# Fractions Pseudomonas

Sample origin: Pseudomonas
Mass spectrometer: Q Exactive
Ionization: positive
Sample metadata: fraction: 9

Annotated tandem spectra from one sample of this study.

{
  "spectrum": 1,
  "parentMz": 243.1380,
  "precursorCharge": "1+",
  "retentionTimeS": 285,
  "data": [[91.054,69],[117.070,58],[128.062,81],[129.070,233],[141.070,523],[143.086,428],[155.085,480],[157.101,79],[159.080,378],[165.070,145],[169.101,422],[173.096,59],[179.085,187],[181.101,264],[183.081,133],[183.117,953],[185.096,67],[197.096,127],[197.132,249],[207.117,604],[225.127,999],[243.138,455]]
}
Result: Ion formula C16H19O2+; adduct and structure open.
Peak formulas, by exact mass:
  243.138: C16H19O2+ (precursor)
  225.127: C16H17O+ loss of H2O
  207.117: C16H15+ loss of 2 H2O
  197.132: C15H17+ loss of CH2O2
  197.096: C14H13O+ loss of C2H6O
  185.096: C13H13O+ loss of C3H6O
  183.117: C14H15+ loss of C2H4O2
  183.081: C13H11O+ loss of C3H8O
  181.101: C14H13+ loss of C2H6O2
  179.085: C14H11+ loss of C2H8O2
  173.096: C12H13O+ loss of C4H6O
  169.101: C13H13+ loss of C3H6O2
  165.070: C13H9+ loss of C3H10O2
  159.080: C11H11O+ loss of C5H8O
  157.101: C12H13+ loss of C4H6O2
  155.085: C12H11+ loss of C4H8O2
  143.086: C11H11+
  141.070: C11H9+
  129.070: C10H9+
  117.070: C9H9+
  91.054: C7H7+

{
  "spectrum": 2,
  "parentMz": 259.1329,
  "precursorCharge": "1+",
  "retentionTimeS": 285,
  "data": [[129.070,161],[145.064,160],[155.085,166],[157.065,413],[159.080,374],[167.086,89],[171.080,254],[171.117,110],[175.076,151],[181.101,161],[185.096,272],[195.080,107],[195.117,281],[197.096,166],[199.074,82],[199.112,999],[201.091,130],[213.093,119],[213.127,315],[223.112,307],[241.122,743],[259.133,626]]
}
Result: Ion formula C16H19O3+; adduct and structure open.
Peak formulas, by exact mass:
  259.133: C16H19O3+ (precursor)
  241.122: C16H17O2+ loss of H2O
  223.112: C16H15O+ loss of 2 H2O
  213.127: C15H17O+ loss of CH2O2
  201.091: C13H13O2+ loss of C3H6O
  199.112: C14H15O+ loss of C2H4O2
  199.074: C13H11O2+ loss of C3H8O
  197.096: C14H13O+ loss of C2H6O2
  195.117: C15H15+ loss of CH2O2 + H2O
  195.080: C14H11O+ loss of C2H8O2
  185.096: C13H13O+ loss of C3H6O2
  181.101: C14H13+ loss of C2H6O3
  175.076: C11H11O2+ loss of C5H8O
  171.117: C13H15+ loss of C3H4O3
  171.080: C12H11O+ loss of C4H8O2
  167.086: C13H11+ loss of C3H8O3
  159.080: C11H11O+
  157.065: C11H9O+
  155.085: C12H11+
  145.064: C10H9O+
  129.070: C10H9+

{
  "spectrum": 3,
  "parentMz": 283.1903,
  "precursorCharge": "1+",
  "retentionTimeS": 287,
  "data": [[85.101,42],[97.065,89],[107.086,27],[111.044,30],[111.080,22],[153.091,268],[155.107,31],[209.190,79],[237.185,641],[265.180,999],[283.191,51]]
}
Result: C16H27O4+; most likely C16H26O4 as [M+H]+. No structure assigned.
Peak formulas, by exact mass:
  283.191: C16H27O4+ (precursor)
  265.180: C16H25O3+ loss of H2O
  237.185: C15H25O2+ loss of CH2O2
  209.190: C14H25O+ loss of C2H2O3
  153.091: C9H13O2+
  97.065: C6H9O+
  85.101: C6H13+

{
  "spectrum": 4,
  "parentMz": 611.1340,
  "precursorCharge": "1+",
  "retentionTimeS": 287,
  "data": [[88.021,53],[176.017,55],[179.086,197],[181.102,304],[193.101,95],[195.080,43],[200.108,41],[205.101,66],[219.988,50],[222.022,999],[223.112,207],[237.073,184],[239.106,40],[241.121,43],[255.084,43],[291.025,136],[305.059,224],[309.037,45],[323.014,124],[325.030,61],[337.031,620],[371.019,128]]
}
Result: No annotation.

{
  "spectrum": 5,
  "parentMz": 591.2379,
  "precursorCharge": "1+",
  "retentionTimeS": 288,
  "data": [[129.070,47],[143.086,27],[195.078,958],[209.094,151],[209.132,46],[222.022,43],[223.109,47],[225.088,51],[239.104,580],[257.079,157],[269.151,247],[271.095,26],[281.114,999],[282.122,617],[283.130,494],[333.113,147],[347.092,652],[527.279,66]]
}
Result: Unknown.

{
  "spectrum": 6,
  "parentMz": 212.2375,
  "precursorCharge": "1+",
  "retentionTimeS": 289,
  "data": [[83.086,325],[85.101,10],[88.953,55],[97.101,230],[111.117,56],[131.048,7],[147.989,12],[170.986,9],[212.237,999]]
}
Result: Ion formula C14H30N+; adduct and structure open.
Peak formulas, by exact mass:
  212.237: C14H30N+ (precursor)
  111.117: C8H15+
  97.101: C7H13+
  83.086: C6H11+

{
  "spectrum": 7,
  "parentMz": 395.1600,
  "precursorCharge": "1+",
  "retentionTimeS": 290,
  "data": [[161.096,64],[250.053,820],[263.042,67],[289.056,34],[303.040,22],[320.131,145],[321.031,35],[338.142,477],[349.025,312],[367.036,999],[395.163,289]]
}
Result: Unassigned.

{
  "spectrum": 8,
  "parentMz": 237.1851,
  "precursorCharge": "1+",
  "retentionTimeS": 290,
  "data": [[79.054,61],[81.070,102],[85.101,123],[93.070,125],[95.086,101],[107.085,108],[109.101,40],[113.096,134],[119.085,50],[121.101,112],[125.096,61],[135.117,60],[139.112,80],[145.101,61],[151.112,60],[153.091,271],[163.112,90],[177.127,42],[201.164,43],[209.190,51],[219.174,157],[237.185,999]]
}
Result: Ion formula C15H25O2+; adduct and structure open.
Peak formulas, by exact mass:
  237.185: C15H25O2+ (precursor)
  219.174: C15H23O+ loss of H2O
  209.190: C14H25O+ loss of CO
  201.164: C15H21+ loss of 2 H2O
  177.127: C12H17O+ loss of C3H8O
  163.112: C11H15O+ loss of C4H10O
  153.091: C9H13O2+ loss of C6H12
  151.112: C10H15O+ loss of C5H10O
  139.112: C9H15O+ loss of C6H10O
  135.117: C10H15+
  125.096: C8H13O+
  121.101: C9H13+
  119.085: C9H11+
  113.096: C7H13O+
  109.101: C8H13+
  107.085: C8H11+
  95.086: C7H11+
  93.070: C7H9+
  85.101: C6H13+
  81.070: C6H9+
  79.054: C6H7+

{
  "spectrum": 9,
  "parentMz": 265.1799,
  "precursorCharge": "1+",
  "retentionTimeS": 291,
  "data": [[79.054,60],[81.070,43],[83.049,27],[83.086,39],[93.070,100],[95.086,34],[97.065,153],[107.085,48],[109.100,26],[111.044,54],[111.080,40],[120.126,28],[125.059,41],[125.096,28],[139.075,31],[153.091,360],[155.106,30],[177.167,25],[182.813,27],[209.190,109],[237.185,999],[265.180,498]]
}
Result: Ion formula C16H25O3+; adduct and structure open.
Peak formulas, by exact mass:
  265.180: C16H25O3+ (precursor)
  237.185: C15H25O2+ loss of CO
  209.190: C14H25O+ loss of C2O2
  153.091: C9H13O2+
  125.059: C7H9O2+
  111.044: C6H7O2+
  107.085: C8H11+
  97.065: C6H9O+
  93.070: C7H9+
  81.070: C6H9+
  79.054: C6H7+

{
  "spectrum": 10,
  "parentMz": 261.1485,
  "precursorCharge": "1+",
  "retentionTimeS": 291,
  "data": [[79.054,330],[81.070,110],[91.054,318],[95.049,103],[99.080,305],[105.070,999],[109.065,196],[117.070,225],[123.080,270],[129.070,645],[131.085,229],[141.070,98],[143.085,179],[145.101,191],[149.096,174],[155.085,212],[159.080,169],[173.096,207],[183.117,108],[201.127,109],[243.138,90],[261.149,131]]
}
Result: Ion formula C16H21O3+; adduct and structure open.
Peak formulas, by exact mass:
  261.149: C16H21O3+ (precursor)
  243.138: C16H19O2+ loss of H2O
  201.127: C14H17O+ loss of C2H4O2
  183.117: C14H15+ loss of C2H6O3
  173.096: C12H13O+ loss of C4H8O2
  159.080: C11H11O+
  155.085: C12H11+
  149.096: C10H13O+
  145.101: C11H13+
  143.085: C11H11+
  141.070: C11H9+
  131.085: C10H11+
  129.070: C10H9+
  123.080: C8H11O+
  117.070: C9H9+
  109.065: C7H9O+
  105.070: C8H9+
  99.080: C6H11O+
  95.049: C6H7O+
  91.054: C7H7+
  81.070: C6H9+
  79.054: C6H7+

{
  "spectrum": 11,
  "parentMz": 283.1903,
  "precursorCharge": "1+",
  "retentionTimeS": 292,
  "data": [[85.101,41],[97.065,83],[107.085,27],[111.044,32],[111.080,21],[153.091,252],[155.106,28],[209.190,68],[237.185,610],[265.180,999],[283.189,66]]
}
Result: C16H27O4+; most likely C16H26O4 as [M+H]+. No structure assigned.
Peak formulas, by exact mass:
  283.189: C16H27O4+ (precursor)
  265.180: C16H25O3+ loss of H2O
  237.185: C15H25O2+ loss of CH2O2
  209.190: C14H25O+ loss of C2H2O3
  153.091: C9H13O2+
  97.065: C6H9O+
  85.101: C6H13+

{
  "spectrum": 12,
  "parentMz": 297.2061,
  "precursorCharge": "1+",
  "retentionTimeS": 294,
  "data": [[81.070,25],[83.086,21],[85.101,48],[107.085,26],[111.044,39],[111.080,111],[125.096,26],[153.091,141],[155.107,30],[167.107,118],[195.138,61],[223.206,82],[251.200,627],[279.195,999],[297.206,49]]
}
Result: C17H29O4+; most likely C17H28O4 as [M+H]+. No structure assigned.
Peak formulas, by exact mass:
  297.206: C17H29O4+ (precursor)
  279.195: C17H27O3+ loss of H2O
  251.200: C16H27O2+ loss of CH2O2
  223.206: C15H27O+ loss of C2H2O3
  195.138: C12H19O2+
  167.107: C10H15O2+
  153.091: C9H13O2+
  111.080: C7H11O+
  85.101: C6H13+

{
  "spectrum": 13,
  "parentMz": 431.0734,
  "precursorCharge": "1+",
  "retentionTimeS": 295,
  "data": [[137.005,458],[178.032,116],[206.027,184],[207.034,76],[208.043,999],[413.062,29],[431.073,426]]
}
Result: C20H19N2O5S2+; most likely C20H18N2O5S2 as [M+H]+. No structure assigned.
Peak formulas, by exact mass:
  431.073: C20H19N2O5S2+ (precursor)
  208.043: C10H10NO2S+
  206.027: C10H8NO2S+
  178.032: C9H8NOS+
  137.005: C7H5OS+

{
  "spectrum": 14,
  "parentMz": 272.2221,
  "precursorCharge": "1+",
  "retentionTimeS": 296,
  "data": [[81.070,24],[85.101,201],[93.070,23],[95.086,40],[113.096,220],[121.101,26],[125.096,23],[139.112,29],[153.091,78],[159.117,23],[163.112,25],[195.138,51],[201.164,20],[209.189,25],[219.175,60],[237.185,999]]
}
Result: C15H30NO3+; most likely C15H26O3 as [M+NH4]+. No structure assigned.
Peak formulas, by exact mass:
  237.185: C15H25O2+ loss of H2O + NH3
  219.175: C15H23O+ loss of 2 H2O + NH3
  195.138: C12H19O2+ loss of C3H11NO
  113.096: C7H13O+
  85.101: C6H13+

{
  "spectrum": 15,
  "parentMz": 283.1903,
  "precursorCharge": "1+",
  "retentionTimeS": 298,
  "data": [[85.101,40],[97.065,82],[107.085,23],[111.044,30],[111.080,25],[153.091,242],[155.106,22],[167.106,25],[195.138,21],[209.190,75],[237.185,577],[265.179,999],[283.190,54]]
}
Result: C16H27O4+; most likely C16H26O4 as [M+H]+. No structure assigned.
Peak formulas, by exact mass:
  283.190: C16H27O4+ (precursor)
  265.179: C16H25O3+ loss of H2O
  237.185: C15H25O2+ loss of CH2O2
  209.190: C14H25O+ loss of C2H2O3
  153.091: C9H13O2+
  97.065: C6H9O+
  85.101: C6H13+

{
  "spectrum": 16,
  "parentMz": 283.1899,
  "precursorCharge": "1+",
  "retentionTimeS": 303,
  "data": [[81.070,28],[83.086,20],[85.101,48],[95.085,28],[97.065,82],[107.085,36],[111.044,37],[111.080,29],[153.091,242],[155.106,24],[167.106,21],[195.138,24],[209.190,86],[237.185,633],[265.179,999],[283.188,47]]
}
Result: C16H27O4+; most likely C16H26O4 as [M+H]+. No structure assigned.
Peak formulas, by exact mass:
  283.188: C16H27O4+ (precursor)
  265.179: C16H25O3+ loss of H2O
  237.185: C15H25O2+ loss of CH2O2
  209.190: C14H25O+ loss of C2H2O3
  153.091: C9H13O2+
  97.065: C6H9O+
  85.101: C6H13+

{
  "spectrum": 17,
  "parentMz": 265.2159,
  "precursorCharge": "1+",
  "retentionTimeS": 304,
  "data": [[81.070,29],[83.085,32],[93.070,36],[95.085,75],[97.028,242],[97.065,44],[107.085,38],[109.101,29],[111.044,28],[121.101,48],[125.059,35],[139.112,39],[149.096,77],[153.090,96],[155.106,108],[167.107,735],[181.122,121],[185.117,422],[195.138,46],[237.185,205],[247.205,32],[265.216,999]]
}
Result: Ion formula C17H29O2+; adduct and structure open.
Peak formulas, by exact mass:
  265.216: C17H29O2+ (precursor)
  247.205: C17H27O+ loss of H2O
  237.185: C15H25O2+ loss of C2H4
  195.138: C12H19O2+ loss of C5H10
  181.122: C11H17O2+ loss of C6H12
  167.107: C10H15O2+ loss of C7H14
  155.106: C9H15O2+
  153.090: C9H13O2+
  149.096: C10H13O+
  139.112: C9H15O+
  125.059: C7H9O2+
  121.101: C9H13+
  107.085: C8H11+
  97.065: C6H9O+
  97.028: C5H5O2+
  95.085: C7H11+
  93.070: C7H9+
  83.085: C6H11+

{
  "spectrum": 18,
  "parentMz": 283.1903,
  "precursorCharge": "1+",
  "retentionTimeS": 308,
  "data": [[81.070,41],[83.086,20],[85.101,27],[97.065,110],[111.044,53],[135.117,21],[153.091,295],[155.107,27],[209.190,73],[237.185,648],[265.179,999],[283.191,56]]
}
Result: C16H27O4+; most likely C16H26O4 as [M+H]+. No structure assigned.
Peak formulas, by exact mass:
  283.191: C16H27O4+ (precursor)
  265.179: C16H25O3+ loss of H2O
  237.185: C15H25O2+ loss of CH2O2
  209.190: C14H25O+ loss of C2H2O3
  153.091: C9H13O2+
  111.044: C6H7O2+
  97.065: C6H9O+
  81.070: C6H9+

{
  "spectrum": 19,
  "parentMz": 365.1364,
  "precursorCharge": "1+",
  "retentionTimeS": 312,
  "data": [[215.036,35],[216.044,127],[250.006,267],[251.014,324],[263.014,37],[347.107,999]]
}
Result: No annotation.

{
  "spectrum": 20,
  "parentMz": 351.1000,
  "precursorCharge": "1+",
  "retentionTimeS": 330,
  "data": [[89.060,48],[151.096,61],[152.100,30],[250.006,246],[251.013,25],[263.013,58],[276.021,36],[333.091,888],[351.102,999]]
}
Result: Not annotated.

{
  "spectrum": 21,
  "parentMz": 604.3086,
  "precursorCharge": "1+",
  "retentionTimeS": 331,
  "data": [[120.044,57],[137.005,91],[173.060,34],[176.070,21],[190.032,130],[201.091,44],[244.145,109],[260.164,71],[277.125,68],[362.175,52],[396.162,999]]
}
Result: No annotation.

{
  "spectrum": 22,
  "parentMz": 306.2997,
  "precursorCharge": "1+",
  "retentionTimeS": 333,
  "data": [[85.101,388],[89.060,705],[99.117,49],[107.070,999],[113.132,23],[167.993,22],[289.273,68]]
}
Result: C17H40NO3+; most likely C17H36O3 as [M+NH4]+. No structure assigned. Likely class: Organooxygen compounds.
Structure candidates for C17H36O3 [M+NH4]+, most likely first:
  2-(2-tridecoxyethoxy)ethanol, CCCCCCCCCCCCCOCCOCCO 16%
  2-[2-(11-methyldodecoxy)ethoxy]ethanol, CC(C)CCCCCCCCCCOCCOCCO 8%
  CCC(C)CCCCCCCCCOCCOCCO (in silico) 3%
  other 73%
Peak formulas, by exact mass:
  289.273: C17H37O3+ loss of NH3
  107.070: C4H11O3+
  99.117: C7H15+
  85.101: C6H13+

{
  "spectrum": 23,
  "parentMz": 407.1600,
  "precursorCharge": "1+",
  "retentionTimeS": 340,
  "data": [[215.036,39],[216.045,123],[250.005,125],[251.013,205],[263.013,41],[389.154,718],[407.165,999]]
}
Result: Unassigned.

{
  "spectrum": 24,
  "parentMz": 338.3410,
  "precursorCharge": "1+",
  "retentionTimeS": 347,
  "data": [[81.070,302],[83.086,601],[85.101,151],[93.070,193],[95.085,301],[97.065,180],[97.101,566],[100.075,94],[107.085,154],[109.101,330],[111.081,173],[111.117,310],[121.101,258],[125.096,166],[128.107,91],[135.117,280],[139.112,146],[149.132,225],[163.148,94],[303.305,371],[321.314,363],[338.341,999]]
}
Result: Ion formula C22H44NO+; adduct and structure open.
Peak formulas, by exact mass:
  338.341: C22H44NO+ (precursor)
  321.314: C22H41O+ loss of NH3
  303.305: C22H39+ loss of H2O + NH3
  163.148: C12H19+
  149.132: C11H17+
  139.112: C9H15O+
  135.117: C10H15+
  128.107: C7H14NO+
  125.096: C8H13O+
  121.101: C9H13+
  111.117: C8H15+
  111.081: C7H11O+
  109.101: C8H13+
  107.085: C8H11+
  100.075: C5H10NO+
  97.101: C7H13+
  97.065: C6H9O+
  95.085: C7H11+
  93.070: C7H9+
  85.101: C6H13+
  83.086: C6H11+
  81.070: C6H9+

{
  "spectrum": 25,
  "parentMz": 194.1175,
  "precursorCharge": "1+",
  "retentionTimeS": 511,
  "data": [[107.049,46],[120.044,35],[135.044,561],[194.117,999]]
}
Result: Ion formula C11H16NO2+; adduct and structure open.
Peak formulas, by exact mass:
  194.117: C11H16NO2+ (precursor)
  135.044: C8H7O2+ loss of C3H9N
  120.044: C7H6NO+ loss of C4H10O
  107.049: C7H7O+ loss of C4H9NO

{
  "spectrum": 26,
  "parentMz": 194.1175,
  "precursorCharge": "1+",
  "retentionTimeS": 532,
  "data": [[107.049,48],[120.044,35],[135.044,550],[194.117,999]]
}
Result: Ion formula C11H16NO2+; adduct and structure open.
Peak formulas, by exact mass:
  194.117: C11H16NO2+ (precursor)
  135.044: C8H7O2+ loss of C3H9N
  120.044: C7H6NO+ loss of C4H10O
  107.049: C7H7O+ loss of C4H9NO
